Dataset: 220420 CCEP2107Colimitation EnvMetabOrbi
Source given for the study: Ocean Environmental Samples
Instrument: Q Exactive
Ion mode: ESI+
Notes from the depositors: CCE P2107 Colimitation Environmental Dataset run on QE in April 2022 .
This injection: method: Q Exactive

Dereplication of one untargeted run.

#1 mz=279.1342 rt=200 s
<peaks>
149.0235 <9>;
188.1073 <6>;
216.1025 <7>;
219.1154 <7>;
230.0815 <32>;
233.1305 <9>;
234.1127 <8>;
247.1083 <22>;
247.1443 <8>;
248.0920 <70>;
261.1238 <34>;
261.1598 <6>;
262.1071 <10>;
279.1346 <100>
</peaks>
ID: The ion is C14H19N2O4+. Confidence 0.95.
Peak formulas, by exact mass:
  279.1346: precursor
  262.1071: C14H16NO4+ (loss of NH3)
  261.1238: C14H17N2O3+ (loss of H2O)
  248.0920: C13H14NO4+ (loss of CH5N)
  247.1083: C13H15N2O3+ (loss of CH4O)
  234.1127: C13H16NO3+ (loss of CH3NO)
  230.0815: C13H12NO3+ (loss of CH7NO)
  216.1025: C13H14NO2+ (loss of CH5NO2)
  188.1073: C12H14NO+ (loss of C2H5NO3)
  149.0235: C8H5O3+

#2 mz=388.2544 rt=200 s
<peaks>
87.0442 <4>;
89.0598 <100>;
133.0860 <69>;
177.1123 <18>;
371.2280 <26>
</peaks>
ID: C16H34O9, seen as [M+NH4]+; assigned to Octaethylene glycol, OCCOCCOCCOCCOCCOCCOCCOCCO. Likely class: Organooxygen compounds. Confidence 0.91.
Possible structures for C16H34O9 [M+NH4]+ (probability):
  Octaethylene glycol, OCCOCCOCCOCCOCCOCCOCCOCCO, p=91%
  none of these, p=9%
Peak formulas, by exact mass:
  371.2280: C16H35O9+ (loss of NH3)
  177.1123: C8H17O4+
  133.0860: C6H13O3+
  89.0598: C4H9O2+
  87.0442: C4H7O2+

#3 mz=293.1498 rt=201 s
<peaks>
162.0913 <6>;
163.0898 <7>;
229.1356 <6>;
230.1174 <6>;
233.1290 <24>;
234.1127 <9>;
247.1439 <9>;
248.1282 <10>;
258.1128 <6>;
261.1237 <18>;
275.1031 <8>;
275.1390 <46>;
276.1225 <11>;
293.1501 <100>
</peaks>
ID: The ion is C15H21N2O4+. Confidence 1.00.
Peak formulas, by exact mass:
  293.1501: precursor
  276.1225: C15H18NO4+ (loss of NH3)
  275.1390: C15H19N2O3+ (loss of H2O)
  261.1237: C14H17N2O3+ (loss of CH4O)
  258.1128: C15H16NO3+ (loss of H2O + NH3)
  248.1282: C14H18NO3+ (loss of CH3NO)
  247.1439: C14H19N2O2+ (loss of CH2O2)
  234.1127: C13H16NO3+ (loss of C2H5NO)
  233.1290: C13H17N2O2+ (loss of C2H4O2)
  230.1174: C14H16NO2+ (loss of CH5NO2)
  162.0913: C10H12NO+

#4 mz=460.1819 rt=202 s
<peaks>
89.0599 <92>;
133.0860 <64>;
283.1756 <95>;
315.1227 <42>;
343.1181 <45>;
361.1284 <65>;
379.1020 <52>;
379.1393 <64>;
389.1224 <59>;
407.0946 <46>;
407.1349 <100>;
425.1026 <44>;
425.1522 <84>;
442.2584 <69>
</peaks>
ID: The ion is C20H30NO11+. Confidence 0.98.
Peak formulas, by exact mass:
  407.1349: C20H23O9+ (loss of 2 H2O + NH3)
  389.1224: C20H21O8+ (loss of H9NO3)
  379.1393: C19H23O8+ (loss of CH7NO3)
  379.1020: C18H19O9+ (loss of C2H11NO2)
  361.1284: C19H21O7+ (loss of CH9NO4)
  343.1181: C19H19O6+
  315.1227: C18H19O5+
  133.0860: C6H13O3+
  89.0599: C4H9O2+

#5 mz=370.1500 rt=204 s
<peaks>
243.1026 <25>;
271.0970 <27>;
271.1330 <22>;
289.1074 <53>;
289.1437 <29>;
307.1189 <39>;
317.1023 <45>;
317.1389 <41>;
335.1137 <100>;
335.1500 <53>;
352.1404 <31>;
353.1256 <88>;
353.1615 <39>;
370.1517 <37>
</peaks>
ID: The ion is C17H24NO8+. Confidence 0.99.
Peak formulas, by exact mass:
  370.1517: precursor
  352.1404: C17H22NO7+ (loss of H2O)
  335.1137: C17H19O7+ (loss of H2O + NH3)
  317.1023: C17H17O6+ (loss of 2 H2O + NH3)
  307.1189: C16H19O6+ (loss of CH5NO2)
  289.1074: C16H17O5+ (loss of CH7NO3)
  271.0970: C16H15O4+ (loss of CH9NO4)
  243.1026: C15H15O3+

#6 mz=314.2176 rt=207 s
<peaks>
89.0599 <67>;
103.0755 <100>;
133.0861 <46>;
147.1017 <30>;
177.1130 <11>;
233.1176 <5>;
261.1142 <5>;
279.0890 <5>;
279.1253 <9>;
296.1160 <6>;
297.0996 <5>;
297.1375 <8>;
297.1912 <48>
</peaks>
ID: Ion C13H32NO7+, likely [M+NH4]+ of C13H28O7; structure open. Confidence 1.00.
Possible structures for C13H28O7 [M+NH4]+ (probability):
  hexaethylene glycol monomethyl ether, COCCOCCOCCOCCOCCOCCO, p=46%
  none of these, p=54%
Peak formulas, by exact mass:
  297.1912: C13H29O7+ (loss of NH3)
  147.1017: C7H15O3+
  133.0861: C6H13O3+
  103.0755: C5H11O2+
  89.0599: C4H9O2+

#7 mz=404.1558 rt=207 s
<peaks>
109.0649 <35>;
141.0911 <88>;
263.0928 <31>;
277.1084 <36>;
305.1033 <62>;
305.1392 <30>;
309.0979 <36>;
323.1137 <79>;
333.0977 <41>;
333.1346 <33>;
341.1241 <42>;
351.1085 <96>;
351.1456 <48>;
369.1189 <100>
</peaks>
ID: Ion C17H26NO10+, likely [M+NH4]+ of C17H22O10; structure open. Confidence 0.92.
Peak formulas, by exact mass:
  369.1189: C17H21O9+ (loss of H2O + NH3)
  351.1085: C17H19O8+ (loss of 2 H2O + NH3)
  341.1241: C16H21O8+ (loss of CH5NO2)
  333.0977: C17H17O7+ (loss of H9NO3)
  323.1137: C16H19O7+ (loss of CH7NO3)
  309.0979: C15H17O7+ (loss of C2H9NO3)
  141.0911: C8H13O2+
  109.0649: C7H9O+

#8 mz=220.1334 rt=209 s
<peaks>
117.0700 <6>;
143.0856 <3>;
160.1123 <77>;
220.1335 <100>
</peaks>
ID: The ion is C13H18NO2+. Confidence 0.99.
Possible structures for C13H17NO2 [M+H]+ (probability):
  methyl (2S,5R)-5-benzylpyrrolidine-2-carboxylate, COC(=O)C1CCC(Cc2ccccc2)N1, p=30%
  methyl 6-phenylpiperidine-2-carboxylate, COC(=O)C1CCCC(c2ccccc2)N1, p=3%
  none of these, p=67%
Peak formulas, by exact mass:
  220.1335: precursor
  160.1123: C11H14N+ (loss of C2H4O2)
  143.0856: C11H11+ (loss of C2H7NO2)
  117.0700: C9H9+
